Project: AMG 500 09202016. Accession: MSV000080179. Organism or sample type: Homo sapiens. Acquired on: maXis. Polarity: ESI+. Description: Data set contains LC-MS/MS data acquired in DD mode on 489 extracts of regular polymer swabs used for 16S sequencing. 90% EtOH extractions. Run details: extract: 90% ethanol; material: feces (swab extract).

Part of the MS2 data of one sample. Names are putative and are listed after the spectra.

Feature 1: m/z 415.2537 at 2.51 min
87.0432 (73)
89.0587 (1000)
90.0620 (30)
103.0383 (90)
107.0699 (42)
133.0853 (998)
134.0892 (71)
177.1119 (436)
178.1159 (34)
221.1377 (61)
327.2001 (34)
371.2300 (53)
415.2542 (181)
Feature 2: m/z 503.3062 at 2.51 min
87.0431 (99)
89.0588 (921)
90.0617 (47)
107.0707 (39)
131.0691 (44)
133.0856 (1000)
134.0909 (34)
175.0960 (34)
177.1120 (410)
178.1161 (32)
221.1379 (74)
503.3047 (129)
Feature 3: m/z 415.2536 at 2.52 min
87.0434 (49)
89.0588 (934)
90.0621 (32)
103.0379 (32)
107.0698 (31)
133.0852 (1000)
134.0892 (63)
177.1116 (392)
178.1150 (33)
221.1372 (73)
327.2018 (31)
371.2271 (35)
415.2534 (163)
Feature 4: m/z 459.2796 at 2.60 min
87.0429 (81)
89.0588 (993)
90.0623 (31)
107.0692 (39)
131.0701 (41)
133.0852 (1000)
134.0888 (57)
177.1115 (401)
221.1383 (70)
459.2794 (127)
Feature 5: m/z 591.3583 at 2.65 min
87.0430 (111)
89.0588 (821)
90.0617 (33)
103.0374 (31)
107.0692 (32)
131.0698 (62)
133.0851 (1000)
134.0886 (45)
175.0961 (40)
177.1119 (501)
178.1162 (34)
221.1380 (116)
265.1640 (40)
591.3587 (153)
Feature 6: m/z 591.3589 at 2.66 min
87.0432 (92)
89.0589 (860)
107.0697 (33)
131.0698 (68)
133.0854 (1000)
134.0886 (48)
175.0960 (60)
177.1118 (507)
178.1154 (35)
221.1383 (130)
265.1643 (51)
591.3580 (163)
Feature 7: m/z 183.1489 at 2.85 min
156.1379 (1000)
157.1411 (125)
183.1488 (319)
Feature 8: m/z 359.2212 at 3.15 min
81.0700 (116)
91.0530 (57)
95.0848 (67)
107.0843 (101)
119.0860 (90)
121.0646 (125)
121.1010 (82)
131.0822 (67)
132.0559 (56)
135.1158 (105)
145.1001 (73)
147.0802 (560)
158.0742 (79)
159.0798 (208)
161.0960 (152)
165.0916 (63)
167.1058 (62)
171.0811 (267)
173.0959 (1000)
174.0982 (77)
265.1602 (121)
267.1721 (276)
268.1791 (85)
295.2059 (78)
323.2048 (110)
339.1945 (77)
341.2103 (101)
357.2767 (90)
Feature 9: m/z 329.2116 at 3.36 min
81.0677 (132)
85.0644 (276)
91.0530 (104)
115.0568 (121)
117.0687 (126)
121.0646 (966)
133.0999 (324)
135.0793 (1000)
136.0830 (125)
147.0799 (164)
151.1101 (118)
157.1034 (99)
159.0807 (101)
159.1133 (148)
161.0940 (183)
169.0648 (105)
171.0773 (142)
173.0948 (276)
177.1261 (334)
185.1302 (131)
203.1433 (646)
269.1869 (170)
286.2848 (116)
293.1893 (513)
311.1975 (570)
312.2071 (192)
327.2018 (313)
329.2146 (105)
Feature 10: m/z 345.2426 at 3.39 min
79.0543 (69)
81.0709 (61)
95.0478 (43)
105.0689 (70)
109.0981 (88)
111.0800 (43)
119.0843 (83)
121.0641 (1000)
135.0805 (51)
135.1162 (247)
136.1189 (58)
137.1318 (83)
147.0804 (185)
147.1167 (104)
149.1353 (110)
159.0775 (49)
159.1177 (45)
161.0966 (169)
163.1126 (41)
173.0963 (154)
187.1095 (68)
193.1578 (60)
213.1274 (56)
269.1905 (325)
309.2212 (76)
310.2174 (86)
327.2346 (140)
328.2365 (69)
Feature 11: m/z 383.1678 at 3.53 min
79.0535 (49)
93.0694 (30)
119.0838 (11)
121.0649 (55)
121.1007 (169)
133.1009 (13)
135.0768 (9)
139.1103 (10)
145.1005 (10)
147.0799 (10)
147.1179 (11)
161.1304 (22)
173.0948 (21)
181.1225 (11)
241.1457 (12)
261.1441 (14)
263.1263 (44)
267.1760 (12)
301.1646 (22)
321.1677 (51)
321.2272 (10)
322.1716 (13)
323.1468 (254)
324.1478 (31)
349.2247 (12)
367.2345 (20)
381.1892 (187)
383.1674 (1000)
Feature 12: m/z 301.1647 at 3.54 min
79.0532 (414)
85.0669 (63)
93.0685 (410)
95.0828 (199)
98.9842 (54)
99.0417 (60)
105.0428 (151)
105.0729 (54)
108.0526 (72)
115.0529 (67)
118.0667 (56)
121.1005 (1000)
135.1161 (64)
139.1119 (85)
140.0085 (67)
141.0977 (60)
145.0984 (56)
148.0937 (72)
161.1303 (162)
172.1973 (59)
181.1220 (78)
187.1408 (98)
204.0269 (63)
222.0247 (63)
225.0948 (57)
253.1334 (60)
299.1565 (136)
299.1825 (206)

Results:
1 (415.2537): C18H38O10, seen as [M+H]+. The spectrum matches Nonaethylene glycol, OCCOCCOCCOCCOCCOCCOCCOCCOCCO (MSI level 2). (Organic oxygen compounds > Organooxygen compounds).
Fragment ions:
  87.0432 C4H7O2+
  89.0587 C4H9O2+ (piece *CCOCCO)
  107.0699 C4H11O3+ (piece *OCCOCCO)
  133.0853 C6H13O3+ (piece *CCOCCOCCO)
  177.1119 C8H17O4+ (piece *CCOCCOCCOCCO)
  221.1377 C10H21O5+ (piece *CCOCCOCCOCCOCCO)
  327.2001 C14H31O8+ (piece *OCCOCCOCCOCCOCCOCCOCCO)
  415.2542 C18H39O10+ (precursor)
2 (503.3062): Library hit: undecaethylene glycol; C22H46O12; [M+H]+; C(COCCOCCOCCO)OCCOCCOCCOCCOCCOCCOCCO. (Organooxygen compounds).
Fragment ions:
  87.0431 C4H7O2+
  89.0588 C4H9O2+ (piece *CCOCCO)
  131.0691 C6H11O3+
  133.0856 C6H13O3+ (piece *CCOCCOCCO)
  175.0960 C8H15O4+
  177.1120 C8H17O4+ (piece *CCOCCOCCOCCO)
  221.1379 C10H21O5+ (piece *CCOCCOCCOCCOCCO)
  503.3047 C22H47O12+ (precursor)
3 (415.2536): Level 2: Nonaethylene glycol | C18H38O10 | [M+H]+ | OCCOCCOCCOCCOCCOCCOCCOCCOCCO. (Organooxygen compounds).
Fragment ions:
  87.0434 C4H7O2+
  89.0588 C4H9O2+ (piece *CCOCCO)
  107.0698 C4H11O3+ (piece *OCCOCCO)
  133.0852 C6H13O3+ (piece *CCOCCOCCO)
  177.1116 C8H17O4+ (piece *CCOCCOCCOCCO)
  221.1372 C10H21O5+ (piece *CCOCCOCCOCCOCCO)
  415.2534 C18H39O10+ (precursor)
4 (459.2796): Formula C20H42O11, ion [M+H]+. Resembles decaethylene glycol (OCCOCCOCCOCCOCCOCCOCCOCCOCCOCCO) but not peak for peak; possibly an isomer. (Organic oxygen compounds > Organooxygen compounds).
Fragment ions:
  87.0429 C4H7O2+
  89.0588 C4H9O2+
  107.0692 C4H11O3+
  131.0701 C6H11O3+
  133.0852 C6H13O3+
  177.1115 C8H17O4+
  459.2794 C20H43O11+ (precursor)
5 (591.3583): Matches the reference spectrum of HO-PEG13-OH. Formula C26H54O14, ion [M+H]+, structure C(CO)OCCOCCOCCOCCOCCOCCOCCOCCOCCOCCOCCOCCO.
Fragment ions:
  87.0430 C4H7O2+
  89.0588 C4H9O2+ (piece *CCOCCO)
  131.0698 C6H11O3+
  133.0851 C6H13O3+ (piece *CCOCCOCCO)
  175.0961 C8H15O4+
  177.1119 C8H17O4+ (piece *CCOCCOCCOCCO)
  221.1380 C10H21O5+ (piece *CCOCCOCCOCCOCCO)
  265.1640 C12H25O6+ (piece *CCOCCOCCOCCOCCOCCO)
  591.3587 C26H55O14+ (precursor)
6 (591.3589): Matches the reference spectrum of HO-PEG13-OH. Formula C26H54O14, ion [M+H]+, structure OCCOCCOCCOCCOCCOCCOCCOCCOCCOCCOCCOCCOCCO.
Fragment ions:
  87.0432 C4H7O2+
  89.0589 C4H9O2+ (piece *CCOCCO)
  131.0698 C6H11O3+
  133.0854 C6H13O3+ (piece *CCOCCOCCO)
  175.0960 C8H15O4+
  177.1118 C8H17O4+ (piece *CCOCCOCCOCCO)
  591.3580 C26H55O14+ (precursor)
7 (183.1489): Likely formula C10H18N2O ([M+H]+, ion C10H19N2O+).
Fragment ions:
  156.1379 C9H18NO+ loss of HCN
  183.1488 C10H19N2O+ (precursor)
8 (359.2212): Likely formula C22H30O4 ([M+H]+, ion C22H31O4+). Class: Steroids and steroid derivatives.
Fragment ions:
  81.0700 C6H9+
  91.0530 C7H7+
  95.0848 C7H11+
  107.0843 C8H11+
  121.0646 C8H9O+
  121.1010 C9H13+
  135.1158 C10H15+
  145.1001 C11H13+
  147.0802 C10H11O+
  159.0798 C11H11O+
  161.0960 C11H13O+
  167.1058 C10H15O2+
  173.0959 C12H13O+
  267.1721 C19H23O+ loss of C3H8O3
  341.2103 C22H29O3+ loss of H2O
9 (329.2116): Likely formula C21H28O3 ([M+H]+, ion C21H29O3+). Class: Steroids and steroid derivatives.
Fragment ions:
  85.0644 C5H9O+
  91.0530 C7H7+
  117.0687 C9H9+
  121.0646 C8H9O+
  133.0999 C10H13+
  135.0793 C9H11O+
  147.0799 C10H11O+
  151.1101 C10H15O+
  169.0648 C12H9O+
  173.0948 C12H13O+
  177.1261 C12H17O+
  293.1893 C21H25O+ loss of 2 H2O
  312.2071 C21H28O2+•
10 (345.2426): Likely formula C22H32O3 ([M+H]+, ion C22H33O3+). Class: Steroids and steroid derivatives.
Ranked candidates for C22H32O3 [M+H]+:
  CC(C(O)O)C1CCC2C3CCC4=CC(=O)C=CC4(C)C3CCC12C, p=11%
  CC(CO)C1CCC2C3C(O)CC4=CC(=O)C=CC4(C)C3CCC12C, p=4%
  CC(CO)C1CC(O)C2C3CCC4=CC(=O)C=CC4(C)C3CCC12C, p=3%
  something else, p=82%
Fragment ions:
  79.0543 C6H7+
  95.0478 C6H7O+
  105.0689 C8H9+
  111.0800 C7H11O+
  119.0843 C9H11+
  121.0641 C8H9O+
  135.0805 C9H11O+
  135.1162 C10H15+
  137.1318 C10H17+
  147.0804 C10H11O+
  147.1167 C11H15+
  193.1578 C13H21O+
11 (383.1678): Likely formula C17H28O8 ([M+Na]+, ion C17H28NaO8+). Class: Carboxylic acids and derivatives. (p = 0.94).
Ranked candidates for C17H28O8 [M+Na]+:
  4,6,8-triacetyloxynonan-2-yl acetate, CC(=O)OC(C)CC(CC(CC(C)OC(C)=O)OC(C)=O)OC(C)=O, p=25%
  [5-acetyloxy-3,3-bis(2-acetyloxyethyl)pentyl] acetate, CC(=O)OCCC(CCOC(C)=O)(CCOC(C)=O)CCOC(C)=O, p=23%
  [(2R,3R,4R,5S)-3,4,5-triacetyloxynonan-2-yl] acetate, CCCCC(OC(C)=O)C(OC(C)=O)C(OC(C)=O)C(C)OC(C)=O, p=8%
  something else, p=44%
Fragment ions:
  79.0535 C6H7+
  93.0694 C7H9+
  121.0649 C8H9O+
  121.1007 C9H13+
  133.1009 C10H13+
  147.0799 C10H11O+
  173.0948 C12H13O+
  261.1441 C14H22NaO3+
  263.1263 C15H19O4+
  323.1468 C17H23O6+ loss of H5NaO2
  383.1674 C17H28NaO8+ (precursor)
12 (301.1647): The ion is C15H25O6+. (p = 0.93).
Fragment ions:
  79.0532 C6H7+
  93.0685 C7H9+
  115.0529 C9H7+
  121.1005 C9H13+
  135.1161 C10H15+
  139.1119 C9H15O+
  181.1220 C11H17O2+
